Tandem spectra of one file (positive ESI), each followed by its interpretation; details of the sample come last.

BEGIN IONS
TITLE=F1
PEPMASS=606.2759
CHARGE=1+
102.0550 2
120.0807 14 C8H10N+
145.0971 16 C6H13N2O2+
201.1232 10 C9H17N2O3+
217.1334 4 C13H17N2O+
229.1183 34 C10H17N2O4+
231.0975 100 C9H15N2O5+
232.1011 5
245.1285 7 C14H17N2O2+
259.1076 3
290.1346 4
321.1767 11 C12H25N4O6+
378.1658 23 C18H24N3O6+
379.1697 3
END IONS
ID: C28H40N5O10+; most likely C28H39N5O10 as [M+H]+. No structure assigned. Retention 2.6 min.
Ranked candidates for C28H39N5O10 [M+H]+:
- 13% CC(C)C(N)C(=O)NC(CCC(=O)O)C(=O)NC(Cc1ccccc1)C(=O)N1CCCC1C(=O)NC(CC(=O)O)C(=O)O (in silico)
- 87% other

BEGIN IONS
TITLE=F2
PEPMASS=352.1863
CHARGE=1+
115.0866 100 C5H11N2O+
116.0899 3
121.0283 9 C7H5O2+
189.1022 3
215.1390 3
217.0972 18 C12H13N2O2+ (C5H13NO3 lost)
232.1655 4
235.1077 95 C12H15N2O3+ (C5H11NO2 lost)
236.0921 3
236.1111 6
334.1756 4 C17H24N3O4+ (H2O lost)
334.2124 5
335.1599 10 C17H23N2O5+ (NH3 lost)
352.1859 8 C17H26N3O5+ (precursor)
END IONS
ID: C17H26N3O5+; most likely C17H25N3O5 as [M+H]+. No structure assigned. Class: Carboxylic acids and derivatives. Retention 2.6 min.

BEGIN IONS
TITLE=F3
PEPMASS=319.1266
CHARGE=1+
120.0807 3 C8H10N+ (C6H10NNaO5 lost)
159.0916 1
166.0862 4 C9H12NO2+ (C5H8NNaO3 lost)
167.0895 1
188.0703 1 C11H10NO2+ (C3H10NNaO3 lost)
231.1105 22 C11H16N2NaO2+ (C3H4O3 lost)
232.0943 3 C11H15NNaO3+ (C3H5NO2 lost)
232.1146 2
261.1210 2 C12H18N2NaO3+ (C2H2O2 lost)
277.1166 3 C12H18N2NaO4+ (C2H2O lost)
278.1210 1
301.1159 2 C14H18N2NaO4+ (H2O lost)
301.1546 1
319.1263 100 C14H20N2NaO5+ (precursor)
END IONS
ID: C14H20N2NaO5+; most likely C14H20N2O5 as [M+Na]+. No structure assigned. Class: Carboxylic acids and derivatives. Retention 2.6 min.

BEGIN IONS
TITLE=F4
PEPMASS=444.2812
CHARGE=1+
116.0707 8 C5H10NO2+
143.1179 100 C7H15N2O+
157.1336 26 C8H17N2O+
171.1128 68 C8H15N2O2+
185.1284 36 C9H17N2O2+
199.1078 7 C9H15N2O3+
203.1391 20 C9H19N2O3+
242.1498 83 C11H20N3O3+
243.1537 6
253.1912 5 C14H25N2O2+ (C6H13N3O4 lost)
260.1605 17 C11H22N3O4+ (C9H16N2O2 lost)
327.2390 70 C16H31N4O3+ (C4H7NO3 lost)
328.2426 7
355.2340 11 C17H31N4O4+ (C3H7NO2 lost)
END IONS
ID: Ion formula C20H38N5O6+; adduct and structure open. Retention 2.7 min.
Ranked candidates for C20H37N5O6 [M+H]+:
- 10% CCC(C)C(NC(=O)CNC(=O)C(C)N)C(=O)NC(CC(C)C)C(=O)NC(C)C(=O)O
- 8% CCC(C)C(N)C(=O)NC(C)C(=O)NC(CCCCNC(C)=O)C(=O)NC(C)C(=O)O (in silico)
- 82% other

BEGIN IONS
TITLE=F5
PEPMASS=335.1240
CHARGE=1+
130.0652 5 C9H8N+
146.0600 8 C9H8NO+ (C7H11NO5 lost)
159.0917 26 C10H11N2+ (C6H8O6 lost)
187.0864 4
188.0705 100 C11H10NO2+ (C5H9NO4 lost)
189.0740 6
205.0971 18 C11H13N2O2+ (C5H6O4 lost)
225.1022 6 C14H13N2O+ (C2H6O5 lost)
253.0968 2
271.1076 3
289.1182 18 C15H17N2O4+ (CH2O2 lost)
290.1213 2
299.1026 5 C16H15N2O4+ (2 H2O lost)
END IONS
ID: Ion formula C16H19N2O6+; adduct and structure open. Class: Carboxylic acids and derivatives. Retention 2.7 min.

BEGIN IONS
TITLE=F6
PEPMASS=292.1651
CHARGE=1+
122.0964 9 C8H12N+ (C7H10N2O3 lost)
126.0549 9 C6H8NO2+ (C9H14N2O lost)
130.0499 13 C5H8NO3+ (C10H14N2 lost)
130.0651 23 C9H8N+ (C6H14N2O3 lost)
143.0941 8
159.0916 20 C10H11N2+ (C5H11NO3 lost)
187.0865 12 C11H11N2O+ (C4H11NO2 lost)
188.0704 43 C11H10NO2+ (C4H12N2O lost)
188.1068 26 C12H14NO+ (C3H8N2O2 lost)
201.1021 100 C12H13N2O+ (C3H9NO2 lost)
202.1062 14
205.0971 44 C11H13N2O2+ (C4H9NO lost)
229.0971 37 C13H13N2O2+ (C2H9NO lost)
247.1076 46 C13H15N2O3+ (C2H7N lost)
END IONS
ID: Ion formula C15H22N3O3+; adduct and structure open. Class: Carboxylic acids and derivatives. Retention 2.9 min.

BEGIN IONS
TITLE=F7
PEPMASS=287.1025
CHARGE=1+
130.0651 48 C9H8N+ (C6H7NO4 lost)
146.0599 16 C9H8NO+ (C6H7NO3 lost)
159.0916 32 C10H11N2+ (C5H4O4 lost)
170.0600 8 C11H8NO+ (C4H7NO3 lost)
187.0865 11 C11H11N2O+ (C4H4O3 lost)
188.0704 100 C11H10NO2+ (C4H5NO2 lost)
201.1021 54 C12H13N2O+ (C3H2O3 lost)
205.0970 19 C11H13N2O2+ (C4H2O2 lost)
229.0971 10 C13H13N2O2+ (C2H2O2 lost)
241.0970 28 C14H13N2O2+ (CH2O2 lost)
247.1076 7
259.1075 7 C14H15N2O3+ (CO lost)
269.0918 7 C15H13N2O3+ (H2O lost)
287.1024 7 C15H15N2O4+ (precursor)
END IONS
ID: Ion formula C15H15N2O4+; adduct and structure open. Class: Carboxylic acids and derivatives. Retention 3.0 min.

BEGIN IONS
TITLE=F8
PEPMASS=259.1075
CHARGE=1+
101.0233 7 C4H5O3+ (C10H10N2 lost)
132.0807 12 C9H10N+ (C5H5NO3 lost)
159.0917 100 C10H11N2+ (C4H4O3 lost)
160.0757 3
160.0950 4
196.0966 2
213.1022 6 C13H13N2O+ (CH2O2 lost)
223.0866 5 C14H11N2O+ (2 H2O lost)
241.0971 18 C14H13N2O2+ (H2O lost)
242.1175 4
259.1076 30 C14H15N2O3+ (precursor)
END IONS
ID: Ion formula C14H15N2O3+; adduct and structure open. Retention 3.0 min.

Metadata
Source: Streptomyces sp.
Instrument: Q Exactive
Material: culture extract
Extract: methanol
Method: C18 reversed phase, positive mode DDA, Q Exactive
Medium: ISP-2 agar
Time: 14 days
Dataset: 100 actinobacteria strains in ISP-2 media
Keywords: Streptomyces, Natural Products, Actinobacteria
